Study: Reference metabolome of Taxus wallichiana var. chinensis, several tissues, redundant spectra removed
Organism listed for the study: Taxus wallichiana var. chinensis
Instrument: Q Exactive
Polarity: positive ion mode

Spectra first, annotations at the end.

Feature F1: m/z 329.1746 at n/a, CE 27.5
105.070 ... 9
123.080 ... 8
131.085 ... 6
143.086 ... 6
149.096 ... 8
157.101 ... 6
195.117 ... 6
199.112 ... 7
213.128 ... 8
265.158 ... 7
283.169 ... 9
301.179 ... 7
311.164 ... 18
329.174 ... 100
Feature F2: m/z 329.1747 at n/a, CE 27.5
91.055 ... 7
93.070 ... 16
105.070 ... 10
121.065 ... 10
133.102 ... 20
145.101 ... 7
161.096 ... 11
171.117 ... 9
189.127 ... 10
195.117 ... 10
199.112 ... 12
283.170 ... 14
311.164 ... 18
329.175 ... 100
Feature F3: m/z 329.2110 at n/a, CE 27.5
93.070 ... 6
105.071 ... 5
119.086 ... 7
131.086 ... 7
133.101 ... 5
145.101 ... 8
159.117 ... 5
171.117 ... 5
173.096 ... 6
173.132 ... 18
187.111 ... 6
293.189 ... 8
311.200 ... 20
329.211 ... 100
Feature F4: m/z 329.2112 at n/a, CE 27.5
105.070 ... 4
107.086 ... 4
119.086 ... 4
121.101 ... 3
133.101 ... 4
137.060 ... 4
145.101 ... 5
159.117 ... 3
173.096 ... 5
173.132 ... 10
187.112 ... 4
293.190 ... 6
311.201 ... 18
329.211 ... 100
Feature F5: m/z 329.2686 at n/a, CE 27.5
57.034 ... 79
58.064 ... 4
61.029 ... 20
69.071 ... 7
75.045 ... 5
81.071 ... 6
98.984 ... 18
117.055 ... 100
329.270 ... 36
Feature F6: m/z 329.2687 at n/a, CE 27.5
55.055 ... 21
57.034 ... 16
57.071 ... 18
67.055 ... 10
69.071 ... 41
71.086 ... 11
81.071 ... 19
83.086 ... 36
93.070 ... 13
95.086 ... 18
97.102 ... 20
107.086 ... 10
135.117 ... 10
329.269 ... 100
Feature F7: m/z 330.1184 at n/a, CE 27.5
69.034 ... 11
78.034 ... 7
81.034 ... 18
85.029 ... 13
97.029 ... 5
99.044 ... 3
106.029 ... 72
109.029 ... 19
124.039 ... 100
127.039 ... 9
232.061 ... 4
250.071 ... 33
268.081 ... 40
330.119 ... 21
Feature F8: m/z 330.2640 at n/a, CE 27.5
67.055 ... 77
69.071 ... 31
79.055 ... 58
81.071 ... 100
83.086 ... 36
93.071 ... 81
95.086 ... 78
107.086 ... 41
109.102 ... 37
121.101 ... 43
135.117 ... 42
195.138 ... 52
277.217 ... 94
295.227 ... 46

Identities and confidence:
F1 (329.1746): The ion is C20H25O4+.
Fragment ions: 105.070: C8H9+; 123.080: C8H11O+; 131.085: C10H11+; 143.086: C11H11+; 149.096: C10H13O+; 157.101: C12H13+; 195.117: C15H15+; 199.112: C14H15O+; 213.128: C15H17O+; 265.158: C19H21O+; 283.169: C19H23O2+; 311.164: C20H23O3+; 329.174: C20H25O4+ precursor
F2 (329.1747): The ion is C20H25O4+.
Fragment ions: 91.055: C7H7+; 93.070: C7H9+; 105.070: C8H9+; 121.065: C8H9O+; 133.102: C10H13+; 145.101: C11H13+; 161.096: C11H13O+; 171.117: C13H15+; 189.127: C13H17O+; 195.117: C15H15+; 199.112: C14H15O+; 283.170: C19H23O2+; 311.164: C20H23O3+; 329.175: C20H25O4+ precursor
F3 (329.2110): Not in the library, but it fragments like 3,8,12,16-tetramethyl-7,18-dioxatricyclo[13.3.0.06,8]octadeca-2,11,15-trien-17-one (CC1=CCCC2(C)OC2CCC(C)=CC2OC(=O)C(C)=C2CC1) offset by +12.0000 = +C. 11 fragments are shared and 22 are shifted. So [M+H]+ of C21H28O3. The scaffold is a hypothesis.
Fragment ions: 93.070: C7H9+; 105.071: C8H9+; 119.086: C9H11+; 131.086: C10H11+; 133.101: C10H13+; 145.101: C11H13+; 159.117: C12H15+; 171.117: C13H15+; 173.096: C12H13O+; 173.132: C13H17+; 187.111: C13H15O+; 293.189: C21H25O+; 311.200: C21H27O2+; 329.211: C21H29O3+ precursor
F4 (329.2112): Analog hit: 3,8,12,16-tetramethyl-7,18-dioxatricyclo[13.3.0.06,8]octadeca-2,11,15-trien-17-one | CC1=CCCC2(C)OC2CCC(C)=CC2OC(=O)C(C)=C2CC1 | [M+H]+ | delta +12.0000 | +C. (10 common, 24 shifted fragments) So [M+H]+ of C21H28O3. The scaffold is a hypothesis.
Fragment ions: 105.070: C8H9+; 107.086: C8H11+; 119.086: C9H11+; 121.101: C9H13+; 133.101: C10H13+; 145.101: C11H13+; 159.117: C12H15+; 173.096: C12H13O+; 173.132: C13H17+; 187.112: C13H15O+; 293.190: C21H25O+; 311.201: C21H27O2+; 329.211: C21H29O3+ precursor
F5 (329.2686): Unassigned.
F6 (329.2687): Lipid MG 16:1 (C19H36O4, [M+H]+); chains and positions are not fixed.
Fragment ions: 55.055: C4H7+; 57.034: C3H5O+; 57.071: C4H9+; 67.055: C5H7+; 69.071: C5H9+; 71.086: C5H11+; 81.071: C6H9+; 83.086: C6H11+; 93.070: C7H9+; 95.086: C7H11+; 97.102: C7H13+; 107.086: C8H11+; 135.117: C10H15+; 329.269: C19H37O4+ precursor
F7 (330.1184): The ion is C14H20NO8+. Class: Pyridines and derivatives.
Fragment ions: 69.034: C4H5O+; 78.034: C5H4N+; 81.034: C5H5O+; 85.029: C4H5O2+; 97.029: C5H5O2+; 106.029: C6H4NO+; 109.029: C6H5O2+; 124.039: C6H6NO2+; 127.039: C6H7O3+; 232.061: C12H10NO4+; 250.071: C12H12NO5+; 268.081: C12H14NO6+; 330.119: C14H20NO8+ precursor
F8 (330.2640): Ion C18H36NO4+, likely [M+NH4]+ of C18H32O4; structure open.
Fragment ions: 67.055: C5H7+; 69.071: C5H9+; 79.055: C6H7+; 81.071: C6H9+; 83.086: C6H11+; 93.071: C7H9+; 95.086: C7H11+; 107.086: C8H11+; 109.102: C8H13+; 121.101: C9H13+; 135.117: C10H15+; 277.217: C18H29O2+; 295.227: C18H31O3+
